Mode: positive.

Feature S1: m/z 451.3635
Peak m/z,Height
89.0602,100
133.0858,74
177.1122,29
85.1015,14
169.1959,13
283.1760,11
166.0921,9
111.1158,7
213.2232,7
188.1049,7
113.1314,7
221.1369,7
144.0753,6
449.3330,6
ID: C24H51O7+; most likely C24H50O7 as [M+H]+. No structure assigned. Likely class: Organooxygen compounds. Confidence 0.94. tR 286 s.
Fragment ions: 85.1015 = C6H13+; 169.1959 = C12H25+; 213.2232 = C14H29O+; 283.1760 = C12H27O7+ loss of C12H24
Candidates for C24H50O7 [M+H]+, with the chance of each: 46% Hexaethylene glycol monododecyl ether, CCCCCCCCCCCCOCCOCCOCCOCCOCCOCCO; 54% none of these

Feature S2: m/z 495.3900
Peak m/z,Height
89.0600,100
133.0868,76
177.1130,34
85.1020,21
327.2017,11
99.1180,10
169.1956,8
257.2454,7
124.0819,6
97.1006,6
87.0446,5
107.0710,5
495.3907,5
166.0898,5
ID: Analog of Laureth-5 (CCCCCCCCCCCCOCCOCCOCCOCCOCCO); mass difference +88.0524, +C4H8O2. Formula C26H54O8, [M+H]+. Treat the relationship as a lead only. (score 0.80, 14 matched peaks). tR 281 s.
Fragment ions: 85.1020 = C6H13+; 89.0600 = C4H9O2+; 97.1006 = C7H13+; 99.1180 = C7H15+; 133.0868 = C6H13O3+; 169.1956 = C12H25+; 177.1130 = C8H17O4+; 327.2017 = C14H31O8+ loss of C12H24; 495.3907 = precursor

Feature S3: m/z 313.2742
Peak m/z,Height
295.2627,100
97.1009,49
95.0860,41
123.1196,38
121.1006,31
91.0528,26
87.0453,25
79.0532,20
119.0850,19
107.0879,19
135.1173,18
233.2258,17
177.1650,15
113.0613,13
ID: Ion formula C19H37O3+; adduct and structure open. Confidence 0.93. tR 280 s.
Fragment ions: 87.0453 = C4H7O2+; 95.0860 = C7H11+; 97.1009 = C7H13+; 119.0850 = C9H11+ loss of C10H26O3; 121.1006 = C9H13+ loss of C10H24O3; 135.1173 = C10H15+ loss of C9H22O3; 233.2258 = C17H29+ loss of C2H8O3; 295.2627 = C19H35O2+ loss of H2O

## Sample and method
Source: Homo sapiens
Mass spectrometer: maXis
Preparation in this study: Fecal extracts analysed by untargeted LC-MS/MS on a Bruker maXis qTOF mass spectrometer.
Method: maXis qTOF LC-MS/MS
Material: feces
Plant types per week: fewer than 5
Data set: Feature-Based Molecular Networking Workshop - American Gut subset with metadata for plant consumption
